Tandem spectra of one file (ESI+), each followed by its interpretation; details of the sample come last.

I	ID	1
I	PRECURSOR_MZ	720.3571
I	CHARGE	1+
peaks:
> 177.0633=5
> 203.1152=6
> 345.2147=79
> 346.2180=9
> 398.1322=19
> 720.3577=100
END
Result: Unassigned. RT 6.3 min.

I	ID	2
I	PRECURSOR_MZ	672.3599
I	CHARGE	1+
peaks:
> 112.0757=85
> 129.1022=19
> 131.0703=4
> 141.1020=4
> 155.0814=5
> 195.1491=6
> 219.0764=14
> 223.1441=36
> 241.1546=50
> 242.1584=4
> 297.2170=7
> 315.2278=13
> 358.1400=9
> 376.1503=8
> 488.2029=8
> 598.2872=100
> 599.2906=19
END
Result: No confident match or formula. RT 6.7 min.

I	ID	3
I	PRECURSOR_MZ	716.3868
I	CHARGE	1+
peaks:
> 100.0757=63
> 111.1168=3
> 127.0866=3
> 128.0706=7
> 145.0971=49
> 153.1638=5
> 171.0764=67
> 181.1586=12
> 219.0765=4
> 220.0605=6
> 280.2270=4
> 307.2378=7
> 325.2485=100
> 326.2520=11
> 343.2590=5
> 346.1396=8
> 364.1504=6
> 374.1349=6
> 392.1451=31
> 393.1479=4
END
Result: C36H54N5O10+; most likely C36H53N5O10 as [M+H]+. No structure assigned. Class: Carboxylic acids and derivatives. (p = 0.98). RT 7.4 min.
Ranked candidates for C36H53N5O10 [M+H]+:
amamistatin B, CCCCCCCC(OC(=O)C(CCCCN(O)C=O)NC(=O)c1nc(-c2ccccc2O)oc1C)C(C)(C)C(=O)NC1CCCCN(O)C1=O (0.30)
something else (0.70)
Peaks:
374.1349 C18H20N3O6+
364.1504 C17H22N3O6+
346.1396 C17H20N3O5+
343.2590 C18H35N2O4+
325.2485 C18H33N2O3+
307.2378 C18H31N2O2+
280.2270 C17H30NO2+
220.0605 C11H10NO4+
219.0765 C11H11N2O3+
181.1586 C12H21O+
171.0764 C7H11N2O3+
153.1638 C11H21+
145.0971 C6H13N2O2+
128.0706 C6H10NO2+
100.0757 C5H10NO+

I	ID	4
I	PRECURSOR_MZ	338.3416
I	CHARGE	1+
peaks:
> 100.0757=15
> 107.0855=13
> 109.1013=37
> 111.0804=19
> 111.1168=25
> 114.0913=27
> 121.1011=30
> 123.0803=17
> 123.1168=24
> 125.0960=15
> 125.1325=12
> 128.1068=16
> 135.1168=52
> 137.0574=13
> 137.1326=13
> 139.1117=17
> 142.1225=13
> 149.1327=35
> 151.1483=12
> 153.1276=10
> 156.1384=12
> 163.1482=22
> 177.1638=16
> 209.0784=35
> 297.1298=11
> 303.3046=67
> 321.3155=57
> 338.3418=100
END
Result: C22H43NO, [M+H]+: FA 22:1 amide or an isomer (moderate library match). Belongs to fatty acid amide. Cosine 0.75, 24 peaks. RT 8.3 min.
Peaks:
338.3418 C22H44NO+ precursor
321.3155 C22H41O+
303.3046 C22H39+
177.1638 C13H21+
163.1482 C12H19+
156.1384 C9H18NO+
153.1276 C10H17O+
149.1327 C11H17+
142.1225 C8H16NO+
139.1117 C9H15O+
137.1326 C10H17+
135.1168 C10H15+
128.1068 C7H14NO+
125.0960 C8H13O+
123.1168 C9H15+
121.1011 C9H13+
114.0913 C6H12NO+
111.1168 C8H15+
109.1013 C8H13+
107.0855 C8H11+
100.0757 C5H10NO+

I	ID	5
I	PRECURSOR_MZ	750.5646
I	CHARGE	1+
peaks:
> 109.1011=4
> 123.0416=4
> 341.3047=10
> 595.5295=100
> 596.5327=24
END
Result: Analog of PC 30:0; mass difference +44.0262, +C2H4O. Likely C40H80NO9P, observed as [M+H]+. The scaffold is a hypothesis. RT 8.4 min.
Peaks:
595.5295 C37H71O5+
109.1011 C8H13+

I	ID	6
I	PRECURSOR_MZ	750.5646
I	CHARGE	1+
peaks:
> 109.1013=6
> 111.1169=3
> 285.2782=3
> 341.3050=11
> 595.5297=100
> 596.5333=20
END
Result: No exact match. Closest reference: PC 30:0 ([M+H]+ 706.5381), shifted by +44.0262 (+C2H4O). That gives C40H80NO9P ([M+H]+). The scaffold is a hypothesis. RT 8.5 min.
Peaks:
595.5297 C37H71O5+
111.1169 C8H15+
109.1013 C8H13+

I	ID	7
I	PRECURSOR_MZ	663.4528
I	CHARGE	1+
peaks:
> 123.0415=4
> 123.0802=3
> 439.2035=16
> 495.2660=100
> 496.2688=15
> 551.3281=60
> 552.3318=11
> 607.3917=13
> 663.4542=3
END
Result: Level 2: Tris(2,4-di-tert-butylphenyl)phosphate | C42H63O4P | [M+H]+ | CC(C)(C)c1ccc(OP(=O)(Oc2ccc(C(C)(C)C)cc2C(C)(C)C)Oc2ccc(C(C)(C)C)cc2C(C)(C)C)c(C(C)(C)C)c1. Belongs to Organic acids and derivatives > Organic phosphoric acids and derivatives. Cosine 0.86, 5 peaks. RT 8.5 min.
Peaks:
663.4542 C42H64O4P+ precursor
607.3917 C38H56O4P+
551.3281 C34H48O4P+
495.2660 C30H40O4P+
439.2035 C26H32O4P+

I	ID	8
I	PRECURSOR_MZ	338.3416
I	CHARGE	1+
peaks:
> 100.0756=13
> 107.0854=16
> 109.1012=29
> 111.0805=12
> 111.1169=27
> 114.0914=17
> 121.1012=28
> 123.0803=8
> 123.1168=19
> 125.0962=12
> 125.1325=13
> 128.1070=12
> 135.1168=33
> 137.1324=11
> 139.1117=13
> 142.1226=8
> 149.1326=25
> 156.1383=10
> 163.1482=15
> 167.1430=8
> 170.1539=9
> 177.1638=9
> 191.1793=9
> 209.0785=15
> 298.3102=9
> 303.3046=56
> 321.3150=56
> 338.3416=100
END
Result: C22H43NO, [M+H]+: FA 22:1 amide or an isomer (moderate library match). The chain is known only by its carbons and double bonds. Compound class: fatty acid amide. RT 8.5 min.
Peaks:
338.3416 C22H44NO+ precursor
321.3150 C22H41O+
303.3046 C22H39+
177.1638 C13H21+
170.1539 C10H20NO+
167.1430 C11H19O+
163.1482 C12H19+
156.1383 C9H18NO+
149.1326 C11H17+
142.1226 C8H16NO+
139.1117 C9H15O+
137.1324 C10H17+
135.1168 C10H15+
128.1070 C7H14NO+
125.1325 C9H17+
123.1168 C9H15+
121.1012 C9H13+
114.0914 C6H12NO+
111.1169 C8H15+
109.1012 C8H13+

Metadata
Sample origin: Streptomyces sp.
Acquired on: Q Exactive
Material: culture extract
Extract: methanol
Medium: ISP-2 agar
Time: 14 days
Method: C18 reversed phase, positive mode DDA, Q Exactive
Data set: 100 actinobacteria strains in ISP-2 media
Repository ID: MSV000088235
